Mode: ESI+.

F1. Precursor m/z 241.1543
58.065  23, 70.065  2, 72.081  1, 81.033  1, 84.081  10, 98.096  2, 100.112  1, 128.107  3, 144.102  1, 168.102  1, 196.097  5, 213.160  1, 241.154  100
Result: Ion formula C12H21N2O3+; adduct and structure open. It comes off at 384 s. CE 50.
Chance of each structure: N,N-dimethyl-prolyl-proline, C[N+]1(C)CCCC1C(=O)N1CCCC1C(=O)O as [M]+, p=0.30; CN(C)CCC=CC(=O)N1CCCC1C(=O)O as [M+H]+ (in silico), p=0.03; other, p=0.67

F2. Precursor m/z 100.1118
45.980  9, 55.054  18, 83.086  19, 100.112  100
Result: Ion formula C6H14N+; adduct and structure open. It comes off at 382 s. CE 50.

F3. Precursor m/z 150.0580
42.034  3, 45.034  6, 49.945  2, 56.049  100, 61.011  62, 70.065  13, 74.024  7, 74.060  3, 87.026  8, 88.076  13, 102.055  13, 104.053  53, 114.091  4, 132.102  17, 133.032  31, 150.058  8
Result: Level 2: Methionine | C5H11NO2S | [M+H]+ | CSCCC(N)C(=O)O. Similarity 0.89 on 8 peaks. It comes off at 381 s. CE 50.

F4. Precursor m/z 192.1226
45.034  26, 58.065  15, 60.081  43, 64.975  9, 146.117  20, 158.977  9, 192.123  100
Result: Ion formula C8H18NO4+; adduct and structure open. It comes off at 377 s. CE 50.

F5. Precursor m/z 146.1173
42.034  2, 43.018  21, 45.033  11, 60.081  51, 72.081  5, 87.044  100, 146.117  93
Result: Ion formula C7H16NO2+; adduct and structure open. It comes off at 380 s. CE 50.

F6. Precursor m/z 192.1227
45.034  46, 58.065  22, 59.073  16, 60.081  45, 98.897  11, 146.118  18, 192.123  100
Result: Ion formula C8H18NO4+; adduct and structure open. It comes off at 381 s. CE 50.

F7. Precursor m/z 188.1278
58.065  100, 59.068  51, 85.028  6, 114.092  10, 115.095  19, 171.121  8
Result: Ion formula C9H18NO3+; adduct and structure open. It comes off at 376 s. CE 50.

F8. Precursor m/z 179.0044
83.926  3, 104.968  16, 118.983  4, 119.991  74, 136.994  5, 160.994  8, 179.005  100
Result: C5H11AsO2, seen as [M+H]+. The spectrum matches Arsenobetaine, C[As+](C)(C)CC(=O)[O-] (MSI level 2). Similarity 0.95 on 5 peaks. It comes off at 378 s. CE 50.

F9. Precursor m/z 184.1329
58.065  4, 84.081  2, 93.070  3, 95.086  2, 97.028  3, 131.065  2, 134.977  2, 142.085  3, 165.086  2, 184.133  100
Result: Ion formula C10H18NO2+; adduct and structure open. It comes off at 374 s. CE 50.

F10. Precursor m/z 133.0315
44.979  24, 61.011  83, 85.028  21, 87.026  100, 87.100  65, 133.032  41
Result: Ion formula C5H9O2S+; adduct and structure open. It comes off at 381 s. CE 50.

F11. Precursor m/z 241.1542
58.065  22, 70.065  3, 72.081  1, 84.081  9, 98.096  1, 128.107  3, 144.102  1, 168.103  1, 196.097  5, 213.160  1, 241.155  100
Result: Ion formula C12H21N2O3+; adduct and structure open. It comes off at 375 s. CE 50.
Chance of each structure: N,N-dimethyl-prolyl-proline, C[N+]1(C)CCCC1C(=O)N1CCCC1C(=O)O as [M]+, p=0.30; CN(C)CCC=CC(=O)N1CCCC1C(=O)O as [M+H]+ (in silico), p=0.03; other, p=0.67

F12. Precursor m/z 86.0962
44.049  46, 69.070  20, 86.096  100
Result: Ion formula C5H12N+; adduct and structure open. Possibly formed in the source. It comes off at 382 s. CE 50.

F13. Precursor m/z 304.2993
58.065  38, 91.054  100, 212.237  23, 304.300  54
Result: Benzododecinium, CCCCCCCCCCCC[N+](C)(C)Cc1ccccc1 or a close isomer (C21H38N, [M]+). It comes off at 378 s. CE 50.
Chance of each structure for C21H38N [M]+: Benzododecinium, CCCCCCCCCCCC[N+](C)(C)Cc1ccccc1, p=0.97; other, p=0.03

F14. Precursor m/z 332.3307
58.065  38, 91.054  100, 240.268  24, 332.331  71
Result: Benzyl-dimethyl-tetradecylammonium, CCCCCCCCCCCCCC[N+](C)(C)Cc1ccccc1 or a close isomer (C23H42N, [M]+). Class: Benzene and substituted derivatives. It comes off at 377 s. CE 50.
Chance of each structure for C23H42N [M]+: Benzyl-dimethyl-tetradecylammonium, CCCCCCCCCCCCCC[N+](C)(C)Cc1ccccc1, p=0.97; other, p=0.03

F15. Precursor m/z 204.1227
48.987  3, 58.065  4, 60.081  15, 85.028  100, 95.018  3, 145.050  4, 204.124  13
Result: Ion formula C9H18NO4+; adduct and structure open. It comes off at 380 s. CE 50.

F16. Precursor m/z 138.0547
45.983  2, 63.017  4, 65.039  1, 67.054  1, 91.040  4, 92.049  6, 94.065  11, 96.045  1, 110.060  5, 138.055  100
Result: Ion formula C7H8NO2+; adduct and structure open. It comes off at 376 s. CE 50.

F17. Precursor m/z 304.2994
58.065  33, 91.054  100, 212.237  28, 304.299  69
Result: Benzododecinium, CCCCCCCCCCCC[N+](C)(C)Cc1ccccc1 or a close isomer (C21H38N, [M]+). It comes off at 383 s. CE 50.
Chance of each structure for C21H38N [M]+: Benzododecinium, CCCCCCCCCCCC[N+](C)(C)Cc1ccccc1, p=0.97; other, p=0.03

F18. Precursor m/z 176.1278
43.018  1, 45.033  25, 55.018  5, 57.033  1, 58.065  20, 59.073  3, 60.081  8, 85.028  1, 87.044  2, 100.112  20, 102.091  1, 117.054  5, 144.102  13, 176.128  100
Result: Ion formula C8H18NO3+; adduct and structure open. It comes off at 381 s. CE 50.

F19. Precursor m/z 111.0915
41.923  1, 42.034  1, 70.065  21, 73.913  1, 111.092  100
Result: Ion formula C6H11N2+; adduct and structure open. It comes off at 380 s. CE 50.

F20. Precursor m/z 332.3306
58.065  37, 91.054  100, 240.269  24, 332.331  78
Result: Benzyl-dimethyl-tetradecylammonium, CCCCCCCCCCCCCC[N+](C)(C)Cc1ccccc1 or a close isomer (C23H42N, [M]+). It comes off at 382 s. CE 50.
Chance of each structure for C23H42N [M]+: Benzyl-dimethyl-tetradecylammonium, CCCCCCCCCCCCCC[N+](C)(C)Cc1ccccc1, p=0.97; other, p=0.03

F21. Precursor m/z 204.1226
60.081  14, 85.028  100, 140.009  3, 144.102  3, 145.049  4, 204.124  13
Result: Ion formula C9H18NO4+; adduct and structure open. Class: Carboxylic acids and derivatives. It comes off at 376 s. CE 50.

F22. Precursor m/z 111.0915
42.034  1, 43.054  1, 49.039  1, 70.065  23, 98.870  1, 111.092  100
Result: Ion formula C6H11N2+; adduct and structure open. It comes off at 376 s. CE 50.

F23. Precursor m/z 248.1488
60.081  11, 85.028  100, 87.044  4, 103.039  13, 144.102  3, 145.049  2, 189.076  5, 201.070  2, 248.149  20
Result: CAR 4:0;O, C11H21NO5, [M+H]+ (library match). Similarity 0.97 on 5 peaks. It comes off at 380 s. CE 50.

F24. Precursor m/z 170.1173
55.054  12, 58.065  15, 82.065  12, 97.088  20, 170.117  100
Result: Ion formula C9H16NO2+; adduct and structure open. It comes off at 376 s. CE 50.

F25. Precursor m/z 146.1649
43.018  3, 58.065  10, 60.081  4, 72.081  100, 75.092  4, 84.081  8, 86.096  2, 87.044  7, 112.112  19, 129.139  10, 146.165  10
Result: [M+H]+, C7H19N3, NCCCCNCCCN, spermidine [level 2]. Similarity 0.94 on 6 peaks. It comes off at 374 s. CE 50.

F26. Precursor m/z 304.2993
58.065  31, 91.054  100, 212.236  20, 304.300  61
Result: Ion formula C21H38N+; adduct and structure open. It comes off at 374 s. CE 50.

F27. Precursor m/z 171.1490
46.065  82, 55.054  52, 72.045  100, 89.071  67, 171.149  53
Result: 3-Cyclohexyl-1,1-dimethylurea, CN(C)C(=O)NC1CCCCC1; C9H18N2O, [M+H]+. No standard was run. It comes off at 380 s. CE 50.
Chance of each structure for C9H18N2O [M+H]+: 3-Cyclohexyl-1,1-dimethylurea, CN(C)C(=O)NC1CCCCC1, p=0.92; other, p=0.08

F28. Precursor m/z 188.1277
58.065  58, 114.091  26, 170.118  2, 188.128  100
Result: Ion formula C9H18NO3+; adduct and structure open. It comes off at 381 s. CE 50.

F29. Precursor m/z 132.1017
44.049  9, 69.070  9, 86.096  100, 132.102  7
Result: Ion formula C6H14NO2+; adduct and structure open. Class: Carboxylic acids and derivatives. It comes off at 382 s. CE 50.

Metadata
Organism: Homo sapiens (uninfected)
Instrument: Thermo Orbitrap Exploris 240
This injection: material: red blood cells; health: uninfected; treatment: vehicle (DMSO); time: 12 h; chromatography: HILIC; Atlantis Premier BEH Z-HILIC (100 x 2.1mm, 1.7um)
Title: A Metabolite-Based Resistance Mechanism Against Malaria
